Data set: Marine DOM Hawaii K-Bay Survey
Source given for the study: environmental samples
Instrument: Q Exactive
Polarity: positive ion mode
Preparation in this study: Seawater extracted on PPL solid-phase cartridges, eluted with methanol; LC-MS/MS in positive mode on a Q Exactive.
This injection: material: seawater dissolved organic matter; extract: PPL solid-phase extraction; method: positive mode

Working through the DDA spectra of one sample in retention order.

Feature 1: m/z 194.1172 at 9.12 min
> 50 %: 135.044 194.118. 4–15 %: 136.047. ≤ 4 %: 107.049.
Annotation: Peaks explained: 135.044 C8H7O2+, 107.049 C7H7O+. The ion is C11H16NO2+. Estimated probability 0.99.

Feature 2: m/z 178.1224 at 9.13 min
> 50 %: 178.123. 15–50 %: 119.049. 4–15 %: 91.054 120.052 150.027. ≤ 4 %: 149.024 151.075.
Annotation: Peaks explained: 119.049 C8H7O+, 91.054 C7H7+. The ion is C11H16NO+. Estimated probability 1.00.
Candidates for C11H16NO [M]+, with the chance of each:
  trimethyl(phenacyl)azanium, C[N+](C)(C)CC(=O)c1ccccc1 0.51
  something else 0.49

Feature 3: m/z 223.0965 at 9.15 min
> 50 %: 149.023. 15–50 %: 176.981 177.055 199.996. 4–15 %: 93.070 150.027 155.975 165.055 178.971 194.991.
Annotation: Fragments: 177.055 C10H9O3+, 165.055 C9H9O3+, 149.023 C8H5O3+, 93.070 C7H9+. [M+H]+ of C12H14O4: Diethyl phthalate, CCOC(=O)c1ccccc1C(=O)OCC. Likely class: Benzene and substituted derivatives. Estimated probability 0.91.
Candidates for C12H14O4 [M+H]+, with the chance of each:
  Diethyl phthalate, CCOC(=O)c1ccccc1C(=O)OCC 0.91
  something else 0.09

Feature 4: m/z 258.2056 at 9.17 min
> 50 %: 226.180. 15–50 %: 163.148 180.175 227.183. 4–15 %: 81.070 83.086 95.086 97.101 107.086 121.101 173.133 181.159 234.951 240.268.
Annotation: Assigned ions: 226.180 C13H24NO2+, 181.159 C12H21O+, 180.175 C12H22N+, 163.148 C12H19+, 83.086 C6H11+, 81.070 C6H9+. Ion C14H28NO3+, likely [M+H]+ of C14H27NO3; structure open. Likely class: Fatty Acyls. Estimated probability 0.97.
Candidates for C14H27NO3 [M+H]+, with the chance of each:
  COC(=O)CCCCCCCCCCCC(N)=O (in silico) 0.09
  14-amino-14-oxotetradecanoic acid, NC(=O)CCCCCCCCCCCCC(=O)O (in silico) 0.03
  something else 0.88

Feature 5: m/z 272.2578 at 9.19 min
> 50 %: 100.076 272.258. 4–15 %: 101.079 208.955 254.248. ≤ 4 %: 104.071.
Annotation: Main product ions: 254.248 C16H32NO+, 104.071 C4H10NO2+, 100.076 C5H10NO+. Ion C16H34NO2+, likely [M+H]+ of C16H33NO2; structure open. Estimated probability 0.96.
Candidates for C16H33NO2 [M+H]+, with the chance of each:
  4-dodecyl-4-oxidomorpholin-4-ium, CCCCCCCCCCCC[N+]1([O-])CCOCC1 0.23
  something else 0.77

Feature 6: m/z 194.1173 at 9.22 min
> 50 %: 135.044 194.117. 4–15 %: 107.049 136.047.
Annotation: Assigned ions: 135.044 C8H7O2+, 107.049 C7H7O+. The ion is C11H16NO2+. Estimated probability 0.99.

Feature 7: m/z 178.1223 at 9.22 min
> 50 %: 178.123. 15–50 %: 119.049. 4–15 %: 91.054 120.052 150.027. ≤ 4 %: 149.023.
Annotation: Main product ions: 119.049 C8H7O+, 91.054 C7H7+. The ion is C11H16NO+. Estimated probability 1.00.
Candidates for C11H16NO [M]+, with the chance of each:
  trimethyl(phenacyl)azanium, C[N+](C)(C)CC(=O)c1ccccc1 0.51
  something else 0.49

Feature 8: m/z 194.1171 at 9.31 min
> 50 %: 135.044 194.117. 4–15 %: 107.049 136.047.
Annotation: Fragments: 135.044 C8H7O2+, 107.049 C7H7O+. The ion is C11H16NO2+. Estimated probability 0.99.

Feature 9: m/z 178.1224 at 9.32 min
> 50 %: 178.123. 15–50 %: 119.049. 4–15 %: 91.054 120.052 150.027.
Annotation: Fragments: 119.049 C8H7O+, 91.054 C7H7+. The ion is C11H16NO+. Estimated probability 1.00.
Candidates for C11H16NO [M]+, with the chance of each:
  trimethyl(phenacyl)azanium, C[N+](C)(C)CC(=O)c1ccccc1 0.51
  something else 0.49

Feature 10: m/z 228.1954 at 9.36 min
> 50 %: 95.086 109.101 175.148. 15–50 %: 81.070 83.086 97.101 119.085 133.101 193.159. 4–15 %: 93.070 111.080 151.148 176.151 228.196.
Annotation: Main product ions: 175.148 C13H19+, 109.101 C8H13+, 95.086 C7H11+. The ion is C13H26NO2+. Likely class: Fatty Acyls. Estimated probability 1.00.

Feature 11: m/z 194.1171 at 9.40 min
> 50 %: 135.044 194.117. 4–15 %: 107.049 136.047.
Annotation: Fragments: 135.044 C8H7O2+, 107.049 C7H7O+. The ion is C11H16NO2+. Estimated probability 0.99.

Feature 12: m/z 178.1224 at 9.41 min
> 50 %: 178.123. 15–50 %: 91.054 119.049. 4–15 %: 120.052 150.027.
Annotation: Peaks explained: 119.049 C8H7O+, 91.054 C7H7+. The ion is C11H16NO+. Estimated probability 1.00.
Candidates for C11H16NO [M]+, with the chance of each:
  trimethyl(phenacyl)azanium, C[N+](C)(C)CC(=O)c1ccccc1 0.51
  something else 0.49

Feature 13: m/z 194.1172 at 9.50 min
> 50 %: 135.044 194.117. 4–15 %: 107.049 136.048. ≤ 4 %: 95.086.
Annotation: Fragment formulas: 135.044 C8H7O2+, 107.049 C7H7O+, 95.086 C7H11+. The ion is C11H16NO2+. Estimated probability 0.99.

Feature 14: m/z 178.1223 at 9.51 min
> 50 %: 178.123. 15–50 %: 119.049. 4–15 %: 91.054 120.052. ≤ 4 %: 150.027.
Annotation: Fragment formulas: 119.049 C8H7O+, 91.054 C7H7+. The ion is C11H16NO+. Estimated probability 1.00.
Candidates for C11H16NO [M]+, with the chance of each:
  trimethyl(phenacyl)azanium, C[N+](C)(C)CC(=O)c1ccccc1 0.51
  something else 0.49

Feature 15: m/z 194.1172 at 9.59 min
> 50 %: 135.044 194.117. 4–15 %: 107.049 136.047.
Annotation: Assigned ions: 135.044 C8H7O2+, 107.049 C7H7O+. The ion is C11H16NO2+. Estimated probability 0.99.

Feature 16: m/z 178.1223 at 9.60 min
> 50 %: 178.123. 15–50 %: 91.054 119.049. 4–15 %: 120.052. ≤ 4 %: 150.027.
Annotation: Fragments: 119.049 C8H7O+, 91.054 C7H7+. The ion is C11H16NO+. Estimated probability 1.00.

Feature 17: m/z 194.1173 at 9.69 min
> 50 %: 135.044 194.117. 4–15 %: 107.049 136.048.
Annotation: The ion is C11H16NO2+. Estimated probability 0.99.

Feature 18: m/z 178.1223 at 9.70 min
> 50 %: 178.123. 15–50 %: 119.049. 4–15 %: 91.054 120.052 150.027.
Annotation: Fragment formulas: 119.049 C8H7O+, 91.054 C7H7+. The ion is C11H16NO+. Estimated probability 1.00.
Candidates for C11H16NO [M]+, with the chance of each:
  trimethyl(phenacyl)azanium, C[N+](C)(C)CC(=O)c1ccccc1 0.51
  something else 0.49

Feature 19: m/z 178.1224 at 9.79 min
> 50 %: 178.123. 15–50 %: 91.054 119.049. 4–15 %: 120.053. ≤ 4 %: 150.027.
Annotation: Main product ions: 119.049 C8H7O+, 91.054 C7H7+. The ion is C11H16NO+. Estimated probability 1.00.

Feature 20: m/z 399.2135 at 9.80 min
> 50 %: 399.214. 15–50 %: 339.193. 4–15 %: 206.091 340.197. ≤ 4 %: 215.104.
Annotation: Fragment formulas: 339.193 C20H28NaO3+, 215.104 C12H16NaO2+. Ion C22H32NaO5+, likely [M+Na]+ of C22H32O5; structure open. Estimated probability 0.95.

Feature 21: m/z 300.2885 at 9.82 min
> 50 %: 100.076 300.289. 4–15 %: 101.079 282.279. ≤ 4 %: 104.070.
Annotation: Fragment formulas: 282.279 C18H36NO+, 100.076 C5H10NO+. The ion is C18H38NO2+. Estimated probability 1.00.

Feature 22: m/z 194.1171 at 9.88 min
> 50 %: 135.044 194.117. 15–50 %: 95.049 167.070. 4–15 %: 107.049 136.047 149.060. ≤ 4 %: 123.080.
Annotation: Main product ions: 135.044 C8H7O2+, 95.049 C6H7O+. The ion is C11H16NO2+. Estimated probability 0.92.

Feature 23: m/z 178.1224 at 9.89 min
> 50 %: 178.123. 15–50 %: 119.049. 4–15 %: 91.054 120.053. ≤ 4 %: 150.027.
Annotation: Main product ions: 119.049 C8H7O+, 91.054 C7H7+. The ion is C11H16NO+. Estimated probability 1.00.

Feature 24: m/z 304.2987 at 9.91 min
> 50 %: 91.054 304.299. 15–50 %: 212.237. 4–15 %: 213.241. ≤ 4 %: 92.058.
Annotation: Peaks explained: 212.237 C14H30N+, 91.054 C7H7+. [M]+ of C21H38N: Benzododecinium, CCCCCCCCCCCC[N+](C)(C)Cc1ccccc1, or an isomer much like it. Likely class: Benzene and substituted derivatives. Estimated probability 0.96.
Candidates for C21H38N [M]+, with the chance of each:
  Benzododecinium, CCCCCCCCCCCC[N+](C)(C)Cc1ccccc1 0.96
  something else 0.04

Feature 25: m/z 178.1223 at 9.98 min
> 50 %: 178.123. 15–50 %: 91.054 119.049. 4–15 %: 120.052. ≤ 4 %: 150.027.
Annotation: Fragments: 119.049 C8H7O+, 91.054 C7H7+. The ion is C11H16NO+. Estimated probability 1.00.

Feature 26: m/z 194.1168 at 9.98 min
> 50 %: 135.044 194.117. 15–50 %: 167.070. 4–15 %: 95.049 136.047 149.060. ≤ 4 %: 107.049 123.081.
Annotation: Assigned ions: 149.060 C9H9O2+, 135.044 C8H7O2+, 107.049 C7H7O+, 95.049 C6H7O+. The ion is C11H16NO2+. Estimated probability 0.92.

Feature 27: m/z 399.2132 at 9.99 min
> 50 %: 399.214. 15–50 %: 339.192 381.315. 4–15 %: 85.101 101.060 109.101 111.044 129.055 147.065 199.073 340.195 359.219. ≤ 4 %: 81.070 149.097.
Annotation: Fragment formulas: 339.192 C20H28NaO3+, 199.073 C11H12NaO2+, 147.065 C6H11O4+, 129.055 C6H9O3+, 101.060 C5H9O2+, 85.101 C6H13+. Ion C22H32NaO5+, likely [M+Na]+ of C22H32O5; structure open. Estimated probability 0.96.
Candidates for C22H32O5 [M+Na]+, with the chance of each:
  Crassin-acetate, C=C1C(=O)OC2CC1C(OC(C)=O)CC(C)=CCCC(C)=CCCC2(C)O 0.20
  C=C1C(=O)C23C(O)CC4C(C)(C)CCC(OC(C)=O)C4(C)C2CCC1C3O 0.13
  Rosthornin A, C=C1C(=O)C23CCC4C(C)(CO)CCCC4(C)C2C(OC(C)=O)CC1(O)C3 0.09
  C=C1C2CCC3CC4(OCC3(C2)C1O)C(OC(C)=O)CCC(C)(C)C4C=O 0.03
  something else 0.55

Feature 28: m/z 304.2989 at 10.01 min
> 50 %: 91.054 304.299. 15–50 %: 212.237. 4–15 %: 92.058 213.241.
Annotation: Assigned ions: 212.237 C14H30N+, 91.054 C7H7+. [M]+ of C21H38N: Benzododecinium, CCCCCCCCCCCC[N+](C)(C)Cc1ccccc1, or an isomer much like it. Likely class: Benzene and substituted derivatives. Estimated probability 0.96.
Candidates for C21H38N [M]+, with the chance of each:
  Benzododecinium, CCCCCCCCCCCC[N+](C)(C)Cc1ccccc1 0.96
  something else 0.04

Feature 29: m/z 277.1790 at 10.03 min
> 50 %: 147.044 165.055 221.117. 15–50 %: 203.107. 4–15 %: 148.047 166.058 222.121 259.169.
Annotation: Fragments: 165.055 C9H9O3+, 147.044 C9H7O2+. The ion is C17H25O3+. Likely class: Cinnamic acids and derivatives. Estimated probability 1.00.

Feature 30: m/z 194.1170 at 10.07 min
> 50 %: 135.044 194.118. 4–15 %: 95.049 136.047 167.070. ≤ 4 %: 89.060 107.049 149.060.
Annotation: Fragment formulas: 135.044 C8H7O2+, 107.049 C7H7O+, 95.049 C6H7O+. The ion is C11H16NO2+. Estimated probability 1.00.
Candidates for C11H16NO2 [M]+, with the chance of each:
  (4-carboxyphenyl)methyl-trimethylazanium, C[N+](C)(C)Cc1ccc(C(=O)O)cc1 0.09
  C[N+](C)(C)CC(=O)c1ccc(O)cc1 (in silico) 0.05
  something else 0.86

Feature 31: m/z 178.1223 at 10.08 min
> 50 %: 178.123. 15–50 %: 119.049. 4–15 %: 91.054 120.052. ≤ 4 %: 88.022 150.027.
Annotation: Fragment formulas: 119.049 C8H7O+, 91.054 C7H7+. The ion is C11H16NO+. Estimated probability 1.00.

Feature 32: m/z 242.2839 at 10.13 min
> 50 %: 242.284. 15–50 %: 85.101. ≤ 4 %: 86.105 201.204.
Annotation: The ion is C16H36N+. Likely class: Organonitrogen compounds. Estimated probability 1.00.

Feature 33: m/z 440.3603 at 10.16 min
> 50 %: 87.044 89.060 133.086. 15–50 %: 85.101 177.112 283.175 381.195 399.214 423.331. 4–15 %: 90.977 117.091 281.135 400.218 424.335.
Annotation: Fragments: 133.086 C6H13O3+, 89.060 C4H9O2+, 87.044 C4H7O2+, 85.101 C6H13+. Ion C22H50NO7+, likely [M+NH4]+ of C22H46O7; structure open. Likely class: Organooxygen compounds. Estimated probability 0.96.
Candidates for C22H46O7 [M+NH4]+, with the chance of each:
  CCCCCCCCCCOCCOCCOCCOCCOCCOCCO 0.47
  CC(C)CCCCCCCOCCOCCOCCOCCOCCOCCO 0.04
  something else 0.49
